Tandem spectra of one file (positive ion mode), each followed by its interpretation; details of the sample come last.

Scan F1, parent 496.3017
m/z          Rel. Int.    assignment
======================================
496.3029     999          C28H43NNaO5+ precursor
287.1979     153          C17H28NaO2+
107.0488     105          C7H7O+
287.1640     39           C18H23O3+
168.1014     37           C9H14NO2+
329.1740     31           C20H25O4+
133.0645     17           C9H9O+
478.2500     14
147.1163     14
253.1581     13           C18H21O+
ID: The ion is C28H43NNaO5+. Another ion of the same compound would help confirm this. Retention time: 5.4 min.

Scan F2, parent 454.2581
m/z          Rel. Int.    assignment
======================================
107.0488     999          C7H7O+
436.2466     458          C27H34NO4+ loss of H2O
168.1014     347          C9H14NO2+
454.2600     218          C27H36NO5+ precursor
150.0908     145          C9H12NO+
287.1634     121          C18H23O3+
133.0644     116          C9H9O+
69.0698      108          C5H9+
437.2531     107
95.0853      100          C7H11+
ID: The ion is C27H36NO5+. Retention time: 5.4 min.

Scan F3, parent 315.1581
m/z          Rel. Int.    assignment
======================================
111.0801     999          C7H11O+
315.1578     497          C19H23O4+ precursor
297.1476     408          C19H21O3+ loss of H2O
241.1579     369          C17H21O+ loss of C2H2O3
159.0799     352          C11H11O+
269.1527     329          C18H21O2+ loss of CH2O2
177.0904     297          C11H13O2+
133.1008     240
131.0851     235          C10H11+
227.1417     232          C16H19O+ loss of C3H4O3
ID: The ion is C19H23O4+. Retention time: 5.4 min.

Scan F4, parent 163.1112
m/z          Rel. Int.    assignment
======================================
163.1112     999          C11H15O+ precursor
93.0696      777          C7H9+ loss of C4H6O
107.0852     562          C8H11+ loss of C3H4O
121.1008     417
79.0540      415          C6H7+ loss of C5H8O
135.1164     381          C10H15+ loss of CO
145.1008     238          C11H13+ loss of H2O
81.0697      234          C6H9+ loss of C5H6O
119.0852     183          C9H11+ loss of C2H4O
95.0852      137          C7H11+ loss of C4H4O
ID: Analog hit: 3-(2-methylpropyl)-3a,4,5,6-tetrahydro-2-benzofuran-1(3h)-one | CC(C)CC1OC(=O)C2=CCCCC21 | [M+H-H2O]+ | delta -14.0157 | -CH2. Ion formula C11H15O+. The link is tentative. Retention time: 5.4 min.

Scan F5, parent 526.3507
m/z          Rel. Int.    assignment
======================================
107.0488     999          C7H7O+
168.1013     470          C9H14NO2+
133.0644     172          C9H9O+
83.0489      133          C5H7O+
508.3402     122          C32H46NO4+ loss of H2O
107.0851     97           C8H11+
109.1008     96           C8H13+
278.1377     88           C15H20NO4+
95.0852      88           C7H11+
194.0806     87           C10H12NO3+
ID: The ion is C32H48NO5+. Retention time: 5.4 min.

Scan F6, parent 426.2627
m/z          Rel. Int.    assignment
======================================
107.0488     999          C7H7O+
217.1581     588          C15H21O+
168.1014     585          C9H14NO2+
384.2519     535          C24H34NO3+ loss of C2H2O
426.2603     415          C26H36NO4+ precursor
119.0852     264          C9H11+
199.1476     250          C15H19+
175.1476     197          C13H19+
133.0645     176          C9H9O+
147.1163     174
ID: The ion is C26H36NO4+. Retention time: 5.5 min.

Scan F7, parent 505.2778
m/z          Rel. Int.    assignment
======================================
107.0488     999          C7H7O+
168.1014     351
300.1585     231
107.0852     209          C8H11+
133.0644     202          C9H9O+
135.1165     187          C10H15+
133.1008     167
119.0852     150          C9H11+
95.0853      144          C7H11+
109.1009     142          C8H13+
ID: The ion is C28H41O8+. Retention time: 5.5 min.

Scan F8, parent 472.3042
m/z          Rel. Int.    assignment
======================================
107.0489     999          C7H7O+
168.1014     508          C9H14NO2+
121.1009     376
227.1788     292          C17H23+
109.1009     268          C8H13+
314.1740     232          C19H24NO3+
135.1165     193          C10H15+
119.0852     179          C9H11+
107.0852     168          C8H11+
95.0853      168          C7H11+
ID: The ion is C28H42NO5+. Retention time: 5.5 min.

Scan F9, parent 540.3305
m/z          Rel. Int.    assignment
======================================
261.1841     999          C17H25O2+
107.0488     878          C7H7O+
168.1014     471          C9H14NO2+
522.3213     213          C32H44NO5+ loss of H2O
133.1008     189
119.0852     137          C9H11+
123.0800     137          C8H11O+
149.0957     127          C10H13O+
107.0852     115          C8H11+
133.0644     108          C9H9O+
ID: Tentative composition C32H46NO6+. Retention time: 5.5 min.

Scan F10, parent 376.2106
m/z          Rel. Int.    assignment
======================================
107.0489     999          C7H7O+
167.1062     719          C10H15O2+
168.1011     651          C9H14NO2+
209.1161     326          C12H17O3+
149.0957     258          C10H13O+
358.2003     255          C21H28NO4+ loss of H2O
133.0645     142          C9H9O+
191.1062     132          C12H15O2+
107.0853     114          C8H11+
125.0957     106          C8H13O+
ID: C21H30NO5+; most likely C21H29NO5 as [M+H]+. No structure assigned. Retention time: 5.6 min.

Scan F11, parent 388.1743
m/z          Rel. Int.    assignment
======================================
232.0598     999          C12H10NO4+
214.0494     757          C12H8NO3+
139.1114     691          C9H15O+
95.0853      602          C7H11+
81.0697      480          C6H9+
107.0489     382          C7H7O+
250.0704     352          C12H12NO5+
170.0595     276          C11H8NO+
186.0544     265          C11H8NO2+
71.0490      263          C4H7O+
ID: The ion is C21H26NO6+. Retention time: 5.6 min.

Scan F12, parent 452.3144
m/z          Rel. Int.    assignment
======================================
107.0488     999          C7H7O+
168.1014     610          C9H14NO2+
243.2100     135          C18H27+
133.0645     128          C9H9O+
119.0852     113          C9H11+
452.3157     113          C29H42NO3+ precursor
173.1320     112          C13H17+
285.2204     110          C20H29O+
133.1008     95
107.0852     65           C8H11+
ID: C29H42NO3+; most likely C29H41NO3 as [M+H]+. No structure assigned. Retention time: 5.6 min.
Ranked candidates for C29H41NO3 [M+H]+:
- CCC=CCC=CCC=CCC=CCC=CCCCC(=O)NC(CO)Cc1ccc(O)cc1 (in silico) (0.11)
- not listed (0.89)

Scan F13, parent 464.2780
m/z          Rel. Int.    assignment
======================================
107.0489     999          C7H7O+
168.1015     508          C9H14NO2+
255.1737     378          C18H23O+
145.0644     270          C10H9O+
464.2815     158          C29H38NO4+ precursor
133.0645     134          C9H9O+
297.1840     133          C20H25O2+
237.1630     106          C18H21+
95.0489      97           C6H7O+
197.1320     97           C15H17+
ID: The ion is C29H38NO4+. Retention time: 5.6 min.

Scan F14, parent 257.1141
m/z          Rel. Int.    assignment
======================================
257.1141     999          C14H18NaO3+ precursor
95.0853      241          C7H11+
161.1321     221          C12H17+ loss of C2HNaO3
179.1426     219
229.0848     149
81.0697      147          C6H9+
88.0754      146
119.0851     104          C9H11+
109.1010     100          C8H13+
239.0696     93
ID: The ion is C14H18NaO3+. Another ion of the same compound would help confirm this. Retention time: 5.6 min.

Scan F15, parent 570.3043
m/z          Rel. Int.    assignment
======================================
107.0488     999          C7H7O+
168.1014     324          C9H14NO2+
133.0644     169          C9H9O+
534.2837     98           C32H40NO6+ loss of 2 H2O
150.0908     84           C9H12NO+
218.0805     84           C12H12NO3+
147.1163     74
107.0851     57           C8H11+
173.1320     57           C13H17+
194.0805     57           C10H12NO3+
ID: The ion is C32H44NO8+. Retention time: 5.6 min.

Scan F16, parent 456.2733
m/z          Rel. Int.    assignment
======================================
107.0488     999          C7H7O+
168.1014     628          C9H14NO2+
173.1319     329          C13H17+
438.2630     244          C27H36NO4+ loss of H2O
133.0645     135          C9H9O+
218.0805     103          C12H12NO3+
456.2773     102          C27H38NO5+ precursor
150.0907     93           C9H12NO+
95.0852      86           C7H11+
81.0697      83           C6H9+
ID: The ion is C27H38NO5+. Retention time: 5.7 min.

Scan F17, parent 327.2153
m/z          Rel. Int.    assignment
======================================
147.1164     999
153.1269     708          C10H17O+
83.0853      667          C6H11+
81.0333      617          C5H5O+
123.0437     605          C7H7O2+
71.0854      572          C5H11+
275.1997     547
163.1112     508          C11H15O+
99.0802      443          C6H11O+
211.1322     422          C12H19O3+
ID: Tentative composition C18H31O5+. Retention time: 5.7 min.

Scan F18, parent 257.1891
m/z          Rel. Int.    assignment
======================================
239.1787     999          C18H23+ loss of H2O
257.1892     757          C18H25O+ precursor
159.1163     744          C12H15+ loss of C6H10O
173.1319     531          C13H17+ loss of C5H8O
183.1163     446          C14H15+ loss of C4H10O
171.1163     408          C13H15+ loss of C5H10O
197.1321     348          C15H17+ loss of C3H8O
129.0695     240          C10H9+
81.0696      224          C6H9+
67.0541      216          C5H7+
ID: The ion is C18H25O+. Retention time: 5.7 min.

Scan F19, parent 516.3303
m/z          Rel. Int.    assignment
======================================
107.0488     999          C7H7O+
168.1014     373          C9H14NO2+
498.3199     225          C30H44NO5+ loss of H2O
133.0644     163          C9H9O+
480.3095     143          C30H42NO4+ loss of 2 H2O
107.0852     104          C8H11+
95.0853      82           C7H11+
109.1009     76           C8H13+
161.1319     75           C12H17+
150.0909     72           C9H12NO+
ID: The ion is C30H46NO6+. Retention time: 5.8 min.

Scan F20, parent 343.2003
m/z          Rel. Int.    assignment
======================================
343.2000     999          C20H27N2O3+ precursor
325.1896     269          C20H25N2O2+ loss of H2O
297.1949     253          C19H25N2O+ loss of CH2O2
67.0542      99           C5H7+
215.0808     88           C12H11N2O2+
307.1790     87           C20H23N2O+ loss of 2 H2O
81.0697      82           C6H9+
163.0496     79           C8H7N2O2+
181.0603     75           C8H9N2O3+
95.0852      63           C7H11+
ID: C20H27N2O3+; most likely C20H26N2O3 as [M+H]+. No structure assigned. Retention time: 5.8 min.

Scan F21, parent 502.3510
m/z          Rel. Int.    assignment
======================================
107.0488     999          C7H7O+
168.1014     577          C9H14NO2+
99.0802      207          C6H11O+
133.0644     161          C9H9O+
484.3414     153          C30H46NO4+ loss of H2O
109.1009     137          C8H13+
95.0853      112          C7H11+
278.1378     108          C15H20NO4+
194.0806     96           C10H12NO3+
107.0852     91           C8H11+
ID: The ion is C30H48NO5+. Retention time: 5.8 min.

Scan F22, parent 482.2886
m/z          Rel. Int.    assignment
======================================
107.0488     999          C7H7O+
168.1014     538          C9H14NO2+
255.1736     406          C18H23O+
231.1737     275          C16H23O+
315.1947     214          C20H27O3+
133.0644     162          C9H9O+
213.1630     138          C16H21+
464.2747     123
227.1787     119          C17H23+
273.1842     117          C18H25O2+
ID: The ion is C29H40NO5+. Retention time: 5.8 min.

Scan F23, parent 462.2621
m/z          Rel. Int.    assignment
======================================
462.2623     999          C29H36NO4+ precursor
107.0488     647          C7H7O+
445.2357     371          C29H33O4+ loss of NH3
253.1579     350          C18H21O+
255.1735     293          C18H23O+
427.2252     105          C29H31O3+ loss of H2O + NH3
119.0852     104          C9H11+
229.1944     97           C17H25+
227.1786     80           C17H23+
191.0697     77           C11H11O3+
ID: The ion is C29H36NO4+. Retention time: 5.8 min.

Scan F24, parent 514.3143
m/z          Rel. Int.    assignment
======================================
107.0488     999          C7H7O+
168.1013     490          C9H14NO2+
496.3041     211          C30H42NO5+ loss of H2O
329.2097     203          C21H29O3+
161.1068     180
107.0852     164          C8H11+
133.0643     150          C9H9O+
347.2200     132          C21H31O4+
159.1163     111          C12H15+
95.0852      107          C7H11+
ID: The ion is C30H44NO6+. Retention time: 5.9 min.

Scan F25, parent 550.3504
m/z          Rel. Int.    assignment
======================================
107.0488     999          C7H7O+
168.1014     458          C9H14NO2+
227.1787     230          C17H23+
111.0801     227          C7H11O+
299.2358     188          C21H31O+
281.2253     167          C21H29+
133.0644     153          C9H9O+
532.3409     121          C34H46NO4+ loss of H2O
171.1162     112          C13H15+
157.1007     105          C12H13+
ID: Formula only (level 4): ion C34H48NO5+; adduct uncertain. Retention time: 5.9 min.

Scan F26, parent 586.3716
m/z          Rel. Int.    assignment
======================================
107.0488     999          C7H7O+
168.1014     467          C9H14NO2+
133.0644     169          C9H9O+
568.3616     150          C34H50NO6+ loss of H2O
107.0852     109          C8H11+
95.0852      107          C7H11+
121.1008     106
550.3511     100          C34H48NO5+ loss of 2 H2O
278.1378     93           C15H20NO4+
194.0807     90           C10H12NO3+
ID: Tentative composition C34H52NO7+. Retention time: 5.9 min.

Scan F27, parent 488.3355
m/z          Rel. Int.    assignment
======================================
107.0488     999          C7H7O+
168.1014     483          C9H14NO2+
470.3252     286          C29H44NO4+ loss of H2O
133.0644     154          C9H9O+
95.0852      144          C7H11+
452.3142     139          C29H42NO3+ loss of 2 H2O
488.3296     134
109.1009     110          C8H13+
107.0852     99           C8H11+
108.0521     86
ID: The ion is C29H46NO5+. Retention time: 5.9 min.

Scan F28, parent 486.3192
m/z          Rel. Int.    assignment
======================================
107.0488     999          C7H7O+
168.1013     398          C9H14NO2+
135.1164     185          C10H15+
133.0644     159          C9H9O+
450.2990     152          C29H40NO3+ loss of 2 H2O
109.1009     129          C8H13+
95.0853      124          C7H11+
107.0851     104          C8H11+
468.3105     103          C29H42NO4+ loss of H2O
119.0852     85           C9H11+
ID: The ion is C29H44NO5+. Retention time: 5.9 min.

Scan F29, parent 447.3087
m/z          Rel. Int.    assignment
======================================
411.2878     999          C27H39O3+ loss of 2 H2O
447.3094     470          C27H43O5+ precursor
429.2982     225          C27H41O4+ loss of H2O
393.2773     224          C27H37O2+ loss of 3 H2O
412.2911     189
297.2201     132          C21H29O+
203.1788     112
269.1892     70           C19H25O+
187.1475     67           C14H19+
375.2665     59
ID: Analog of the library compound (CC(CCCC(C)C1CCC2C3C(O)CC4=CC(=O)CCC4(C)C3CCC12C)C(=O)O); mass difference +15.9949, +O. So [M+H]+ of C27H42O5. The link is tentative. Retention time: 6.0 min.

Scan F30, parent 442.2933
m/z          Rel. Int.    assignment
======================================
107.0488     999          C7H7O+
121.1008     655
168.1013     514          C9H14NO2+
424.2845     420          C27H38NO3+ loss of H2O
442.2953     270          C27H40NO4+ precursor
161.1320     244          C12H17+
123.1164     183          C9H15+
215.1788     181          C16H23+
133.0645     148          C9H9O+
135.1164     136          C10H15+
ID: The ion is C27H40NO4+. Retention time: 6.0 min.

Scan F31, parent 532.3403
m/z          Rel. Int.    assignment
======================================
107.0488     999          C7H7O+
323.2354     591          C23H31O+
168.1014     408          C9H14NO2+
305.2252     373          C23H29+
281.2253     338          C21H29+
133.0643     208          C9H9O+
514.3317     176          C34H44NO3+ loss of H2O
149.1320     131          C11H17+
194.0807     125          C10H12NO3+
365.2460     123          C25H33O2+
ID: The ion is best explained as C34H46NO4+. Retention time: 6.0 min.

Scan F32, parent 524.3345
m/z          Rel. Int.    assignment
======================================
524.3352     999          C32H46NO5+ precursor
107.0489     921          C7H7O+
168.1014     479          C9H14NO2+
279.2095     202          C21H27+
123.0801     162          C8H11O+
133.0645     161          C9H9O+
315.2287     155
109.1010     138          C8H13+
119.0852     115          C9H11+
424.2470     109          C26H34NO4+
ID: The ion is C32H46NO5+. Retention time: 6.0 min.

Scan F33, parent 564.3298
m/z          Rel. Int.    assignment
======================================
107.0489     999          C7H7O+
564.3286     723          C34H46NO6+ precursor
168.1015     330          C9H14NO2+
133.0644     198          C9H9O+
109.0645     169          C7H9O+
546.3234     139
147.1165     139
107.0853     133          C8H11+
119.0853     121          C9H11+
109.1009     116          C8H13+
ID: The ion is C34H46NO6+. Another ion of the same compound would help confirm this. Retention time: 6.1 min.

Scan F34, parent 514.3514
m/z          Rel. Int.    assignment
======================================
107.0488     999          C7H7O+
168.1014     475          C9H14NO2+
133.0645     143          C9H9O+
496.3415     104          C31H46NO4+ loss of H2O
109.1009     95           C8H13+
95.0853      85           C7H11+
107.0852     76           C8H11+
147.1164     76
135.1164     75           C10H15+
150.0909     65           C9H12NO+
ID: The ion is C31H48NO5+. Retention time: 6.1 min.

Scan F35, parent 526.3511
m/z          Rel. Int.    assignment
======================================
107.0488     999          C7H7O+
168.1014     449          C9H14NO2+
133.0644     153          C9H9O+
278.1379     144          C15H20NO4+
109.1009     134          C8H13+
119.0852     110          C9H11+
133.1008     103
107.0852     96           C8H11+
194.0806     95           C10H12NO3+
123.0801     94           C8H11O+
ID: The ion is C32H48NO5+. Retention time: 6.2 min.

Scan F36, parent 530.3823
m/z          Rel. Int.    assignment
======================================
107.0488     999          C7H7O+
168.1014     514          C9H14NO2+
133.0645     170          C9H9O+
512.3730     150          C32H50NO4+ loss of H2O
109.1009     112          C8H13+
95.0853      99           C7H11+
494.3616     97           C32H48NO3+ loss of 2 H2O
150.0909     91           C9H12NO+
194.0807     79           C10H12NO3+
107.0852     74           C8H11+
ID: The ion is C32H52NO5+. Retention time: 6.2 min.

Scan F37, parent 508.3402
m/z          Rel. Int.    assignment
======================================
107.0488     999          C7H7O+
168.1014     584          C9H14NO2+
123.0800     132          C8H11O+
133.0645     128          C9H9O+
490.3321     100          C32H44NO3+ loss of H2O
119.0852     99           C9H11+
133.1008     86
109.1009     75           C8H13+
107.0852     67           C8H11+
145.1008     66           C11H13+
ID: Tentative composition C32H46NO4+. Retention time: 6.3 min.

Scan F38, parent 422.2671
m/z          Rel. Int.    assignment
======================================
213.1631     999          C16H21+
107.0488     660          C7H7O+
168.1014     380          C9H14NO2+
422.2695     242          C27H36NO3+ precursor
171.1163     210          C13H15+
157.1007     165          C12H13+
227.1786     141          C17H23+
255.1736     141          C18H23O+
229.1944     132          C17H25+
173.1320     121          C13H17+
ID: The ion is C27H36NO3+. Another ion of the same compound would help confirm this. Retention time: 6.3 min.

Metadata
Organism or sample type: Alternaria
MS platform: Q Exactive
Preparation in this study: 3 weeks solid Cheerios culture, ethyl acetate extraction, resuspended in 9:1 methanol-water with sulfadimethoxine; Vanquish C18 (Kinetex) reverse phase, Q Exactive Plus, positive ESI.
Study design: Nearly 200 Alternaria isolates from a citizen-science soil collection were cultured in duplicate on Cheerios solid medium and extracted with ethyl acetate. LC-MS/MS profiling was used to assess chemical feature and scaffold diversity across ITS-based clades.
Extract: ethyl acetate
Time: 3 weeks
Material: fungal culture extract
Method: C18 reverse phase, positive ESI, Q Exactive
Project: Chemical and Genetic Fungal Diversity
